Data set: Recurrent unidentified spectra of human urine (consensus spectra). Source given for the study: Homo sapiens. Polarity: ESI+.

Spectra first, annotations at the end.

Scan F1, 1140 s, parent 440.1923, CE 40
	264.1600, 100 C15H22NO3+
	72.0811, 78 C4H10N+
	193.0859, 7 C11H13O3+
	154.1228, 6 C9H16NO+
	246.1496, 5 C15H20NO2+
	178.2287, 4
	149.0602, 4
	114.0665, 3
	434.4230, 3
	323.2708, 3
	68.0330, 3
	356.1935, 3
	288.2576, 3
	82.9432, 3
	390.9395, 3
	275.2107, 3
	98.0600, 2
	167.9718, 2
	299.9305, 2
	135.1681, 2
	200.0723, 2
	220.1292, 1
Scan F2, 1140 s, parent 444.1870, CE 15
	251.1280, 100 C14H19O4+
	137.0599, 88 C8H9O2+
	233.1178, 17 C14H17O3+
	444.1863, 14 C20H30NO10+ (precursor)
	161.0597, 9 C10H9O2+
	383.0782, 8
	409.1523, 8
	125.0595, 8 C7H9O2+
	365.0688, 6
	398.0441, 5
	357.0443, 5
	317.1396, 5 C18H21O5+
	203.0702, 5 C12H11O3+
	403.0479, 5
	350.9292, 5
	110.9368, 5
	143.0068, 5
	408.2411, 4
	176.8625, 4
	60.0816, 4
	233.8717, 4
	182.0522, 4
Scan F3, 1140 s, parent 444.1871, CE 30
	137.0599, 100 C8H9O2+
	319.1404, 23
	125.0598, 6 C7H9O2+
	233.1175, 6 C14H17O3+
	161.0598, 5 C10H9O2+
	203.0703, 4
	127.0755, 4
	251.1293, 3
	365.0688, 2
	233.0811, 2
	301.1300, 1
	277.0707, 1
Scan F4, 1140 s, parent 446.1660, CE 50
	171.0806, 100 C12H11O+
	235.0966, 92 C13H15O4+
	189.0911, 47 C12H13O2+
	207.1015, 37 C12H15O3+
	161.0964, 26 C11H13O+
	151.0390, 24 C8H7O3+
	217.0859, 23 C13H13O3+
	199.0751, 20 C13H11O2+
	107.0491, 18 C7H7O+
	205.0746, 17 C11H11NO3+•
	145.0646, 12 C10H9O+
	85.0284, 11 C4H5O2+
	187.0641, 11
	157.0646, 11 C11H9O+
	206.0783, 9
	133.0646, 8 C9H9O+
	244.1303, 8
	181.0648, 8 C13H9O+
	270.1093, 8
	253.1077, 8 C13H17O5+
	147.0438, 8 C9H7O2+
	190.0830, 7
Scan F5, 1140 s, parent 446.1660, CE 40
	235.0965, 100 C13H15O4+
	171.0805, 19 C12H11O+
	217.0858, 12 C13H13O3+
	189.0909, 11 C12H13O2+
	207.1018, 8 C12H15O3+
	253.1069, 8 C13H17O5+
	199.0754, 6 C13H11O2+
	161.0959, 4 C11H13O+
	270.1107, 4
	288.1197, 4
	157.0647, 3
	151.0389, 3
	85.0283, 3
	145.0648, 2
	181.0649, 2
Scan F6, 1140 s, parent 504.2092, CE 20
	293.1388, 100 C16H21O5+
	197.0812, 57 C10H13O4+
	133.0860, 6 C6H13O3+
	89.0598, 5 C4H9O2+
	311.0787, 4
	66.0367, 3
	230.2720, 3
	148.0955, 3
	287.3022, 3
	348.9152, 3
	97.8555, 3
	283.7168, 3
	185.0815, 3
	422.1457, 3
	155.0014, 2
	101.0242, 2
	106.9636, 2
	404.8114, 2
	317.2111, 2
Scan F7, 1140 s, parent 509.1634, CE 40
	333.1313, 100 C16H22NaO6+
	318.1078, 8
	265.1229, 5 C18H17O2+
	219.0624, 3
	336.1061, 3
	492.2846, 3
	222.7455, 3
	323.7005, 3
	312.0634, 3
	283.0857, 3
	297.7624, 3
	130.1563, 3
	499.7278, 3
	470.9177, 3
	236.8067, 2
	329.6644, 2
	341.1333, 2
	349.1111, 2
	176.1664, 1
Scan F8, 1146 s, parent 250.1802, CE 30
	58.0652, 100 C3H8N+
	189.9716, 14
	91.0541, 13 C7H7+
	226.9271, 13
	199.0244, 12
	207.9822, 12
	143.0854, 10
	198.0235, 9
	105.0698, 8 C8H9+
	194.1257, 8
	132.0806, 8 C9H10N+
	181.1014, 7
	178.2251, 7
	180.9118, 6
	204.1017, 6
	227.0205, 6
	224.9273, 6
	84.9598, 6
	148.9520, 5
	198.9324, 5
	166.1225, 5 C10H16NO+ (C5H8O lost)
	82.0650, 4 C5H8N+
Scan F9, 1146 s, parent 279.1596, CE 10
	279.1590, 100 C16H23O4+ (precursor)
	149.0236, 17 C8H5O3+
	177.1277, 6 C12H17O+
	159.1170, 6 C12H15+
	261.1492, 6 C16H21O3+ (H2O lost)
	233.0699, 4
	256.9085, 3
	205.0862, 3 C12H13O3+ (C4H10O lost)
	257.0697, 1
	243.1383, 1 C16H19O2+ (2 H2O lost)
	261.1121, 1
	261.1850, 1
	185.0746, 1
	274.9193, 1
Scan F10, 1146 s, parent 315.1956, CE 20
	315.1953, 100 C20H27O3+ (precursor)
	187.1117, 53 C13H15O+
	269.1899, 11 C19H25O+ (CH2O2 lost)
	251.8987, 10
	232.9279, 8
	250.9006, 6
	255.0313, 5
	269.9092, 5
	214.9171, 4
	163.0025, 4
	309.9010, 4
	227.1432, 4 C16H19O+ (C4H8O2 lost)
	250.9396, 3
	291.8895, 3
	233.8880, 3
	296.9768, 3
	144.9919, 3
	187.0752, 3 C12H11O2+
	297.1851, 2 C20H25O2+ (H2O lost)
	173.0963, 2
	199.1115, 2
	139.0754, 2
Scan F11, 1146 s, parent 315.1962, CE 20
	315.1957, 100 C20H27O3+ (precursor)
	187.1119, 57 C13H15O+
	269.1904, 12 C19H25O+ (CH2O2 lost)
	255.0323, 11
	251.8988, 9
	293.0697, 6
	275.0593, 6
	309.9006, 5
	232.9284, 5
	250.9011, 5
	149.0598, 4 C9H9O2+
	214.9178, 4
	227.1435, 3 C16H19O+ (C4H8O2 lost)
	269.9094, 3
	144.9921, 3
	187.0752, 3 C12H11O2+
	297.1855, 2 C20H25O2+ (H2O lost)
	163.0031, 2
	199.1122, 2 C14H15O+
	297.1122, 2
	191.0704, 1
	287.1071, 1
Scan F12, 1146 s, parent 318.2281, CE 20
	318.2281, 100 C16H32NO5+ (precursor)
	300.1588, 23
	295.0904, 23
	85.0287, 18 C4H5O2+
	145.0495, 9 C6H9O4+
	84.0807, 7 C5H10N+
	259.1539, 6 C13H23O5+ (C3H9N lost)
	241.1443, 6 C13H21O4+ (C3H11NO lost)
	162.0220, 5
	102.0915, 5 C5H12NO+
	295.1224, 5
	291.0075, 4
	272.9966, 4
	126.0220, 4
	149.0597, 4 C9H9O2+
	206.9298, 3
	272.2092, 3
	291.1827, 3
	161.0966, 3 C11H13O+
	103.0390, 3 C4H7O3+
	86.0130, 3
	139.1118, 3 C9H15O+
Scan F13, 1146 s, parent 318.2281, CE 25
	318.2280, 100 C16H32NO5+ (precursor)
	85.0286, 88 C4H5O2+
	295.0898, 39
	300.1598, 39
	145.0500, 23 C6H9O4+
	60.0807, 16 C3H10N+
	86.0964, 15 C5H12N+
	295.1219, 13
	102.0913, 13 C5H12NO+
	84.0808, 13 C5H10N+
	149.0598, 13 C9H9O2+
	241.1434, 11 C13H21O4+ (C3H11NO lost)
	153.1148, 11
	291.0069, 11
	139.1118, 10 C9H15O+
	162.0218, 9
	178.2263, 9
	259.1540, 9 C13H23O5+ (C3H9N lost)
	147.0441, 8 C9H7O2+
	138.0911, 7 C8H12NO+
	165.0540, 6 C9H9O3+
	103.0391, 6 C4H7O3+
Scan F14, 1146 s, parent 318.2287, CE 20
	318.2278, 100 C16H32NO5+ (precursor)
	295.0901, 17
	300.1594, 17
	85.0286, 14 C4H5O2+
	196.1331, 7
	145.0496, 6 C6H9O4+
	241.1430, 5 C13H21O4+ (C3H11NO lost)
	258.0297, 4
	60.0808, 4 C3H10N+
	259.1544, 4 C13H23O5+ (C3H9N lost)
	139.1118, 3 C9H15O+
	295.1215, 3
	86.0964, 2 C5H12N+
	249.0573, 2
	162.0218, 2
	122.0270, 2
	276.0400, 2
	277.0525, 2
	103.0390, 2 C4H7O3+
	291.0073, 2
	272.2085, 1
	153.1150, 1
Scan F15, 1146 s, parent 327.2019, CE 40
	89.0600, 100 C4H9O2+ from *CCOCCO
	133.0862, 10 C6H13O3+ from *CCOCCOCCO
	98.9845, 6
	241.1113, 4
	242.1151, 4
	87.0442, 4
	81.0700, 3
	233.0370, 3
	280.9063, 2
	252.9104, 2
	260.1252, 2
	203.0367, 2
	171.1167, 2
	95.0492, 2
	159.0807, 2
	204.0394, 2
	83.0859, 1
	67.0544, 1
	259.1226, 1
	84.9600, 1
	137.0600, 1
	151.0008, 1
Scan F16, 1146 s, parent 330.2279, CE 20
	254.1472, 100
	85.0287, 85 C4H5O2+
	86.0321, 25
	253.1440, 23 C14H21O4+ (C3H11NO lost)
	272.1579, 22
	123.1171, 14 C9H15+
	124.1205, 13
	157.0499, 12 C7H9O4+
	152.1154, 11
	60.0810, 10 C3H10N+
	158.0533, 8
	170.1259, 7
	151.1121, 7 C10H15O+
	308.9007, 7
	81.0702, 7 C6H9+
	169.1225, 5 C10H17O2+
	145.1042, 5
	271.1545, 5 C14H23O5+ (C3H9N lost)
	142.1309, 5
	109.1014, 4 C8H13+
	134.1048, 4
	141.1275, 4 C9H17O+
Scan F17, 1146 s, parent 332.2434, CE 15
	172.1413, 100
	256.1628, 84
	154.1307, 71
	171.1378, 57 C10H19O2+
	153.1275, 46 C10H17O+
	85.0283, 42 C4H5O2+
	60.0807, 39 C3H10N+
	251.8991, 31
	61.0842, 24
	255.1579, 23
	314.9864, 21
	136.1197, 20
	310.0231, 19
	303.1920, 19
	305.0488, 19
	177.0734, 18
	280.3372, 17
	292.9265, 17
	315.1966, 17
	297.0776, 16
	257.1598, 16
	198.1155, 16
Scan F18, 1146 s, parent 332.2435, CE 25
	85.0286, 100 C4H5O2+
	256.1629, 37
	154.1309, 35
	86.0320, 33
	153.1276, 29 C10H17O+
	136.1203, 22
	60.0809, 18 C3H10N+
	135.1170, 18 C10H15+
	172.1415, 15
	171.1380, 9 C10H19O2+
	255.1594, 7 C14H23O4+ (C3H11NO lost)
	103.0390, 6 C4H7O3+
	144.1020, 5 C7H14NO2+
	61.0842, 4
	309.9009, 4
	97.0649, 3
	145.1056, 2
	81.0699, 1
	69.0699, 1
	251.8989, 1
	263.0372, 1
Scan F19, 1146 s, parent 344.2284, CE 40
	89.0599, 100 C4H9O2+ from *CCOCCO
	133.0861, 17 C6H13O3+ from *CCOCCOCCO
	72.0810, 16
	85.0284, 9 C4H5O2+
	81.0698, 7 C6H9+
	123.1166, 5 C9H15+
	95.0856, 4 C7H11+
	149.0598, 4
	107.0854, 3
	87.0440, 3
	147.1171, 3
	137.1328, 3
	198.0241, 3
	98.0600, 3
	84.9599, 3
	272.9922, 3
	199.1777, 3
	263.1703, 3
	154.1222, 3
	173.0138, 2
	276.0609, 2
	321.9619, 2
Scan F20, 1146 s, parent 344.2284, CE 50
	89.0599, 100 C4H9O2+ from *CCOCCO
	85.0286, 24 C4H5O2+
	178.2266, 10
	81.0699, 10 C6H9+
	105.0696, 9 C8H9+
	72.0808, 9
	98.0602, 6
	133.0858, 6 C6H13O3+ from *CCOCCOCCO
	107.0856, 6 C8H11+
	91.0544, 5 C7H7+
	273.1674, 5
	95.0855, 5 C7H11+
	55.0544, 4 C4H7+
	154.1231, 4
	140.8666, 4
	121.1008, 4
	149.0595, 4
	117.0698, 2
	134.9996, 2
Scan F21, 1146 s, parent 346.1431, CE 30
	176.0819, 100 C9H10N3O+
	219.1241, 34 C11H15N4O+
	193.1085, 9 C9H13N4O+
	154.0419, 8 C8H9ClN+
	346.1433, 7 C17H21ClN5O+ (precursor)
	148.0507, 7 C7H6N3O+
	123.0607, 2
	149.0399, 2
	119.0731, 1
	148.0870, 1
	274.1706, 1
	305.0671, 1
Scan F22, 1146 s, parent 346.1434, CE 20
	346.1435, 100 C17H21ClN5O+ (precursor)
	219.1243, 56 C11H15N4O+
	176.0821, 42 C9H10N3O+
	193.1087, 14 C9H13N4O+
	154.0420, 3 C8H9ClN+
	149.0400, 1
	323.0783, 1
	305.0681, 1
	123.0607, 1
	206.0980, 1
Scan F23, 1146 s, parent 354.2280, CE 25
	354.2280, 100 C19H32NO5+ (precursor)
	294.0302, 34
	308.9005, 17
	85.0287, 17 C4H5O2+
	193.1225, 13 C12H17O2+
	109.0649, 11 C7H9O+
	119.0858, 10 C9H11+
	57.0338, 10 C3H5O+
	268.0504, 10
	60.0808, 9 C3H10N+
	133.1012, 7 C10H13+
	312.0404, 7
	147.1169, 6 C11H15+
	250.0398, 6
	137.0962, 6 C9H13O+
	121.0648, 6 C8H9O+
	175.1117, 6 C12H15O+
	145.1013, 5 C11H13+
	91.0574, 5
	285.0106, 5
	266.0351, 5
	290.8895, 5
Scan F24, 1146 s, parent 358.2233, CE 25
	358.2234, 100 C18H32NO6+ (precursor)
	85.0288, 34 C4H5O2+
	109.1015, 9 C8H13+
	95.0857, 8 C7H11+
	133.1014, 8 C10H13+
	137.0963, 8 C9H13O+
	179.1067, 5 C11H15O2+
	155.1068, 4 C9H15O2+
	151.1120, 4 C10H15O+
	60.0809, 4 C3H10N+
	161.0963, 3 C11H13O+
	183.1022, 3 C10H15O3+
	315.1022, 3
	67.0543, 3 C5H7+
	144.1018, 2 C7H14NO2+
	239.1276, 2 C13H19O4+
	281.1382, 2 C15H21O5+ (C3H11NO lost)
	335.0782, 2
	341.0822, 2
	120.0101, 2
	197.1184, 2 C11H17O3+
	303.8890, 2
Scan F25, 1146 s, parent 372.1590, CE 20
	372.1589, 100 C19H23ClN5O+ (precursor)
	176.0821, 12 C9H10N3O+ from *CCCn1nc2ccccn2c1=O
	89.0600, 1
	133.0862, 1
	209.1539, 1
	191.1433, 1 C13H19O+
	134.0895, 1

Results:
F1 (440.1923): C21H30NO9+; most likely C21H29NO9 as [M+H]+. No structure assigned.
Ranked candidates for C21H29NO9 [M+H]+: O=C(O)C1OC(Oc2cc(CCCCC(=O)N3CCCC3)ccc2O)C(O)C(O)C1O (in silico): 0.07 | O=C(O)C1OC(Oc2ccc(CCCCC(=O)N3CCCC3)cc2O)C(O)C(O)C1O (in silico): 0.07 | something else: 0.86
F2 (444.1870): C20H30NO10+; most likely C20H26O10 as [M+NH4]+. No structure assigned.
F3 (444.1871): C20H30NO10+; most likely C20H26O10 as [M+NH4]+. No structure assigned.
F4 (446.1660): C19H28NO11+; most likely C19H24O11 as [M+NH4]+. No structure assigned.
F5 (446.1660): C19H28NO11+; most likely C19H24O11 as [M+NH4]+. No structure assigned.
F6 (504.2092): C22H34NO12+; most likely C22H30O12 as [M+NH4]+. No structure assigned.
F7 (509.1634): C22H30NaO12+; most likely C22H30O12 as [M+Na]+. No structure assigned. Another ion of the same compound would help confirm this.
F8 (250.1802): Composition C15H24NO2+; not identified further.
Ranked candidates for C15H23NO2 [M+H]+: N,O-Desmethyltramadol, CN(C)CC1CCCCC1(O)c1cccc(O)c1: 0.24 | something else: 0.76
F9 (279.1596): Composition C16H23O4+; not identified further.
F10 (315.1956): C20H27O3+; most likely C20H26O3 as [M+H]+. No structure assigned.
Ranked candidates for C20H26O3 [M+H]+: CC(C)c1ccc2c(c1)C(=O)CC1C(C)(C(=O)O)CCCC21C: 0.35 | CC(C)c1ccc2c(c1)C(=O)CC1C(C)(OC=O)CCCC21C: 0.04 | something else: 0.61
F11 (315.1962): C20H27O3+; most likely C20H26O3 as [M+H]+. No structure assigned.
Ranked candidates for C20H26O3 [M+H]+: CC(C)c1ccc2c(c1)C(=O)CC1C(C)(C(=O)O)CCCC21C: 0.34 | CC(C)c1ccc2c(c1)C(=O)CC1C(C)(OC=O)CCCC21C: 0.04 | something else: 0.62
F12 (318.2281): Level 3: CAR 9:0;O | C16H31NO5 | [M+H]+.
F13 (318.2281): [M+H]+ of CAR 9:0;O, C16H31NO5 (rule-based lipid annotation).
F14 (318.2287): Fragments are those of a acylcarnitine. Mass fits CAR 9:0;O, C16H31NO5, as [M+H]+.
F15 (327.2019): [M+H]+ of C14H30O8: heptaethylene glycol, OCCOCCOCCOCCOCCOCCOCCO.
Ranked candidates for C14H30O8 [M+H]+: heptaethylene glycol, OCCOCCOCCOCCOCCOCCOCCO: 0.97 | something else: 0.03
F16 (330.2279): acylcarnitine; CAR 10:1;O; C17H31NO5; [M+H]+. Only the carbons, unsaturation and extra oxygens of the chain are known.
F17 (332.2434): CAR 10:0;O, C17H33NO5, [M+H]+; acylcarnitine by its class-specific fragments. Only the carbons, unsaturation and extra oxygens of the chain are known.
F18 (332.2435): CAR 10:0;O, C17H33NO5, [M+H]+; acylcarnitine by its class-specific fragments. Only the carbons, unsaturation and extra oxygens of the chain are known.
F19 (344.2284): [M+NH4]+ of C14H30O8: heptaethylene glycol, OCCOCCOCCOCCOCCOCCOCCO.
Ranked candidates for C14H30O8 [M+NH4]+: heptaethylene glycol, OCCOCCOCCOCCOCCOCCOCCO: 0.92 | something else: 0.08
F20 (344.2284): [M+NH4]+ of C14H30O8: heptaethylene glycol, OCCOCCOCCOCCOCCOCCOCCO.
Ranked candidates for C14H30O8 [M+NH4]+: heptaethylene glycol, OCCOCCOCCOCCOCCOCCOCCO: 0.90 | something else: 0.10
F21 (346.1431): C17H21ClN5O+; most likely C17H20ClN5O as [M+H]+. No structure assigned. Class: Triazines.
Ranked candidates for C17H20ClN5O [M+H]+: O=c1n(CCCNCCNc2cccc(Cl)c2)nc2ccccn12: 0.49 | O=c1n(CCCNCCNc2ccc(Cl)cc2)nc2ccccn12 (in silico): 0.03 | something else: 0.48
F22 (346.1434): C17H21ClN5O+; most likely C17H20ClN5O as [M+H]+. No structure assigned. Class: Triazines.
Ranked candidates for C17H20ClN5O [M+H]+: O=c1n(CCCNCCNc2cccc(Cl)c2)nc2ccccn12: 0.49 | O=c1n(CCCNCCNc2ccc(Cl)cc2)nc2ccccn12 (in silico): 0.03 | something else: 0.48
F23 (354.2280): Fragments are those of a acylcarnitine. Mass fits CAR 12:3;O, C19H31NO5, as [M+H]+. Only the carbons, unsaturation and extra oxygens of the chain are known.
F24 (358.2233): CAR 11:2;O2, C18H31NO6, [M+H]+; acylcarnitine by its class-specific fragments.
F25 (372.1590): [M+H]+ of C19H22ClN5O: Trazodone, O=c1n(CCCN2CCN(c3cccc(Cl)c3)CC2)nc2ccccn12.
Ranked candidates for C19H22ClN5O [M+H]+: Trazodone, O=c1n(CCCN2CCN(c3cccc(Cl)c3)CC2)nc2ccccn12: 0.93 | something else: 0.07
